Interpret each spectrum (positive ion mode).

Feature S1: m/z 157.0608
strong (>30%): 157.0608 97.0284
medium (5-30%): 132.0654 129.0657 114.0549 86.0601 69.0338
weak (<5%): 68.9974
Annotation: Ion formula C6H9N2O3+; adduct and structure open. Likely class: Diazines. Possibly formed in the source. RT 236 s.
Peaks:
  68.9974 = C3HO2+ loss of C3H8N2O
  69.0338 = C4H5O+ loss of C2H4N2O2
  86.0601 = C4H8NO+ loss of C2HNO2
  97.0284 = C5H5O2+ loss of CH4N2O
  114.0549 = C5H8NO2+ loss of HNCO
  129.0657 = C5H9N2O2+ loss of CO
  157.0608 = precursor

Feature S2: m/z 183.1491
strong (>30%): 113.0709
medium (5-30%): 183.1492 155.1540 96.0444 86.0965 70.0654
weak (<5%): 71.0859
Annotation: Ion formula C10H19N2O+; adduct and structure open. RT 237 s.
Peaks:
  70.0654 = C4H8N+
  71.0859 = C5H11+
  86.0965 = C5H12N+ loss of C5H7NO
  96.0444 = C5H6NO+ loss of C5H13N
  113.0709 = C5H9N2O+ loss of C5H10
  155.1540 = C9H19N2+ loss of CO
  183.1492 = precursor

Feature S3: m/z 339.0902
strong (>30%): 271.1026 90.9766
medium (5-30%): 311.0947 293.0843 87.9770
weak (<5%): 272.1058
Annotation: Unassigned. RT 238 s.

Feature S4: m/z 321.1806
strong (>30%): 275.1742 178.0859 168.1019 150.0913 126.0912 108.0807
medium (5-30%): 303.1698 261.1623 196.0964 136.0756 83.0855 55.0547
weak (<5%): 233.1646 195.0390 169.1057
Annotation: C17H25N2O4+; most likely C17H24N2O4 as [M+H]+. No structure assigned. RT 219 s.
Peaks:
  55.0547 = C4H7+
  83.0855 = C6H11+
  108.0807 = C7H10N+
  126.0912 = C7H12NO+
  136.0756 = C8H10NO+
  150.0913 = C9H12NO+
  168.1019 = C9H14NO2+
  178.0859 = C10H12NO2+
  195.0390 = C8H7N2O4+
  196.0964 = C10H14NO3+
  233.1646 = C14H21N2O+ loss of C3H4O3
  275.1742 = C16H23N2O2+ loss of CH2O2
  303.1698 = C17H23N2O3+ loss of H2O

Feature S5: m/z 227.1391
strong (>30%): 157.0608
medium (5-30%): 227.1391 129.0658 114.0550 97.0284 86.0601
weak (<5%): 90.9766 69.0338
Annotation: C11H19N2O3+; most likely C11H18N2O3 as [M+H]+. No structure assigned. Likely class: Azolidines. RT 237 s.
Ranked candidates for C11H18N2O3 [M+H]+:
  pentobarbital, CCCC(C)C1(CC)C(=O)NC(=O)NC1=O 30%
  5-ethyl-5-pentan-3-yl-1,3-diazinane-2,4,6-trione, CCC(CC)C1(CC)C(=O)NC(=O)NC1=O 7%
  Amobarbital, CCC1(CCC(C)C)C(=O)N=C(O)NC1=O 4%
  5-ethyl-5-(2-methylbutan-2-yl)-1,3-diazinane-2,4,6-trione, CCC(C)(C)C1(CC)C(=O)NC(=O)NC1=O 3%
  none of these 56%
Peaks:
  69.0338 = C4H5O+
  86.0601 = C4H8NO+
  97.0284 = C5H5O2+
  114.0550 = C5H8NO2+
  129.0658 = C5H9N2O2+ loss of C6H10O
  157.0608 = C6H9N2O3+ loss of C5H10
  227.1391 = precursor

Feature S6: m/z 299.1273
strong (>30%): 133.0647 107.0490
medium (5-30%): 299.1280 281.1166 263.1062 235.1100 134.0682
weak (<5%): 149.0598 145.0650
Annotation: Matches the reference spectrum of Enterolactone. Formula C18H18O4, ion [M+H]+, structure O=C1OCC(Cc2cccc(O)c2)C1Cc1cccc(O)c1. Belongs to Furanoid lignans. RT 215 s.
Peaks:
  107.0490 = C7H7O+ (piece *Cc1cccc(O)c1)
  133.0647 = C9H9O+
  145.0650 = C10H9O+
  149.0598 = C9H9O2+
  263.1062 = C18H15O2+ loss of 2 H2O
  281.1166 = C18H17O3+ loss of H2O
  299.1280 = precursor

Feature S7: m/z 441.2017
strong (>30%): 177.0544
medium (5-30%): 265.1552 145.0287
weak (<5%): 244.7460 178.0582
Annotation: Best structure, with high confidence: Diferuloyl putrescine, COc1cc(C=CC(=O)NCCCCNC(=O)C=Cc2ccc(O)c(OC)c2)ccc1O (C24H28N2O6, [M+H]+). Likely class: Cinnamic acids and derivatives. RT 227 s.
Ranked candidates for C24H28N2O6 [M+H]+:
  Diferuloyl putrescine, COc1cc(C=CC(=O)NCCCCNC(=O)C=Cc2ccc(O)c(OC)c2)ccc1O 93%
  none of these 7%
Peaks:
  145.0287 = C9H5O2+
  177.0544 = C10H9O3+ feruloyl acylium
  265.1552 = C14H21N2O3+ (piece *NCCCCNC(=O)C=Cc1ccc(O)c(OC)c1)

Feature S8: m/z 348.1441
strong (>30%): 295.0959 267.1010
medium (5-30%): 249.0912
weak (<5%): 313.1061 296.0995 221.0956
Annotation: Ion formula C18H22NO6+; adduct and structure open. RT 205 s.
Peaks:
  221.0956 = C16H13O+
  249.0912 = C17H13O2+ loss of CH9NO4
  267.1010 = C17H15O3+ loss of CH7NO3
  295.0959 = C18H15O4+ loss of 2 H2O + NH3
  313.1061 = C18H17O5+ loss of H2O + NH3

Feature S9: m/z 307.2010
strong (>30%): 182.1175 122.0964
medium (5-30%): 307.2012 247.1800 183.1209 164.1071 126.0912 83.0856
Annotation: Tentative composition C17H27N2O3+. RT 246 s.
Peaks:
  83.0856 = C6H11+
  122.0964 = C8H12N+
  126.0912 = C7H12NO+
  164.1071 = C10H14NO+
  182.1175 = C10H16NO2+
  247.1800 = C15H23N2O+ loss of C2H4O2
  307.2012 = precursor

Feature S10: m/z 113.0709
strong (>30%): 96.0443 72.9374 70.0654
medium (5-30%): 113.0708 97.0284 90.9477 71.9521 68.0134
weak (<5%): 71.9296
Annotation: C5H9N2O+; most likely C5H8N2O as [M+H]+. No structure assigned. RT 237 s.
Peaks:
  68.0134 = C3H2NO+ loss of C2H7N
  70.0654 = C4H8N+ loss of HNCO
  96.0443 = C5H6NO+ loss of NH3
  113.0708 = precursor

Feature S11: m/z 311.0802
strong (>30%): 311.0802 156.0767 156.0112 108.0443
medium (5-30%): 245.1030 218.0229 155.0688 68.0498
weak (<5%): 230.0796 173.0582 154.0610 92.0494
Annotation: C12H14N4O4S, seen as [M+H]+. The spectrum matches Sulfadimethoxine, c1(OC)nc(NS(=O)(=O)c2ccc(N)cc2)cc(OC)n1 (MSI level 2). The isomer Sulfadoxine (COc1ncnc(NS(=O)(=O)c2ccc(N)cc2)c1OC) fits about as well. Belongs to Benzene and substituted derivatives. RT 216 s.
Peaks:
  92.0494 = C6H6N+
  108.0443 = C6H6NO+
  154.0610 = C6H8N3O2+
  156.0112 = C6H6NO2S+
  156.0767 = C6H10N3O2+
  218.0229 = C6H8N3O4S+ loss of C6H7N
  245.1030 = C12H13N4O2+ loss of H2O2S
  311.0802 = precursor

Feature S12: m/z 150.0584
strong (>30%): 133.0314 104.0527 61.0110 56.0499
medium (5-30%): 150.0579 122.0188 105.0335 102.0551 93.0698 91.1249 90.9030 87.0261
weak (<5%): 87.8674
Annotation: Putatively Methionine (C5H11NO2S, [M+H]+): CSCCC(N)C(=O)O. Class: Carboxylic acids and derivatives. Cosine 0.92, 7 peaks. RT 209 s.
Peaks:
  56.0499 = C3H6N+ loss of C2H6O2S
  61.0110 = C2H5S+ loss of C3H7NO2
  87.0261 = C4H7S+ loss of CH5NO2
  102.0551 = C4H8NO2+ loss of CH4S
  104.0527 = C4H10NS+ loss of CH2O2
  133.0314 = C5H9O2S+ loss of NH3
  150.0579 = precursor

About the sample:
Organism or sample type: Rattus
Instrument: Q Exactive
Preparation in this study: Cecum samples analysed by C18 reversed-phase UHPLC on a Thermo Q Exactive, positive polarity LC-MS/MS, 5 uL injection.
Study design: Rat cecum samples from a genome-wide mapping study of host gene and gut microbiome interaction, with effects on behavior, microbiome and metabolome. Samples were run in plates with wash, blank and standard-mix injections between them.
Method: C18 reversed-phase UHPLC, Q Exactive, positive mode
Material: cecum
Project: SEED - Rat Cecum
Keywords: SEED, CMI, rat, cecum
